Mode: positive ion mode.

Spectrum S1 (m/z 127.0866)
127.0869,1.00 = C6H11N2O+ (precursor)
59.0608,0.81 = C2H7N2+ loss of C4H4O
85.0762,0.78 = C4H9N2+ loss of C2H2O
69.0337,0.30 = C4H5O+ loss of C2H6N2
85.0397,0.26 = C3H5N2O+ loss of C3H6
84.9597,0.24
58.0656,0.24 = C3H8N+ loss of C3H3NO
68.0498,0.18 = C4H6N+ loss of C2H5NO
67.9353,0.10
99.0920,0.09 = C5H11N2+ loss of CO
86.0603,0.07 = C4H8NO+ loss of C2H3N
82.0653,0.07 = C5H8N+ loss of CH3NO
104.9519,0.07
110.0603,0.06 = C6H8NO+ loss of NH3
Annotation: Composition C6H11N2O+; not identified further. Eluted at 8.2 min.

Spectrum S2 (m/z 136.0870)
136.0868,1.00 = C7H10N3+ (precursor)
109.0761,0.48 = C6H9N2+ loss of HCN
95.0604,0.17 = C5H7N2+ loss of C2H3N
91.0543,0.14
96.0681,0.11
100.0059,0.05
91.0007,0.05
96.0557,0.03 = C4H6N3+ loss of C3H4
119.0607,0.03 = C7H7N2+ loss of NH3
81.9198,0.03
94.0649,0.03 = C6H8N+ loss of CH2N2
118.0775,0.03
64.8863,0.02
Annotation: Composition C7H10N3+; not identified further. Eluted at 8.3 min.

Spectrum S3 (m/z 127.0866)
127.0868,1.00 = C6H11N2O+ (precursor)
85.0761,0.81 = C4H9N2+ loss of C2H2O
59.0609,0.77 = C2H7N2+ loss of C4H4O
69.0338,0.29 = C4H5O+ loss of C2H6N2
85.0398,0.26 = C3H5N2O+ loss of C3H6
58.0656,0.16 = C3H8N+ loss of C3H3NO
109.0759,0.14 = C6H9N2+ loss of H2O
86.0601,0.12 = C4H8NO+ loss of C2H3N
110.0601,0.11 = C6H8NO+ loss of NH3
68.0498,0.10 = C4H6N+ loss of C2H5NO
82.0652,0.06 = C5H8N+ loss of CH3NO
86.0965,0.06
84.0445,0.05 = C4H6NO+ loss of C2H5N
99.0917,0.04 = C5H11N2+ loss of CO
Annotation: Composition C6H11N2O+; not identified further. Eluted at 8.7 min.

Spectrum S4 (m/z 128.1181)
87.0917,1.00 = C4H11N2+ loss of C2H3N
85.0069,0.66
59.0609,0.60 = C2H7N2+ loss of C4H7N
85.0397,0.54
70.0654,0.44 = C4H8N+ loss of C2H6N2
85.0760,0.37 = C4H9N2+ loss of C2H5N
69.0337,0.24
58.0656,0.19 = C3H8N+ loss of C3H6N2
88.0757,0.18
111.0915,0.14 = C6H11N2+ loss of NH3
82.0654,0.12 = C5H8N+ loss of CH6N2
94.0122,0.08
86.0964,0.08 = C5H12N+ loss of CH2N2
86.0602,0.07
Annotation: Composition C6H14N3+; not identified further. Eluted at 8.8 min.

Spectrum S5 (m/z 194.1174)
194.1166,1.00 = C11H16NO2+ (precursor)
135.0441,0.64 = C8H7O2+ loss of C3H9N
58.0656,0.14 = C3H8N+
136.0863,0.09
135.0914,0.07
89.0595,0.04
152.0810,0.04
153.0772,0.04
152.1180,0.04
176.0812,0.03
109.0755,0.03
111.0914,0.03
152.0923,0.02
94.0653,0.02
Annotation: Composition C11H16NO2+; not identified further. Eluted at 9.1 min.
Possible structures for C11H16NO2 [M]+ (probability): 0.41 (4-carboxyphenyl)methyl-trimethylazanium, C[N+](C)(C)Cc1ccc(C(=O)O)cc1; 0.59 none of these

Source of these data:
Species: Rattus norvegicus
Mass spectrometer: maXis
Sample metadata: blank injection
Sample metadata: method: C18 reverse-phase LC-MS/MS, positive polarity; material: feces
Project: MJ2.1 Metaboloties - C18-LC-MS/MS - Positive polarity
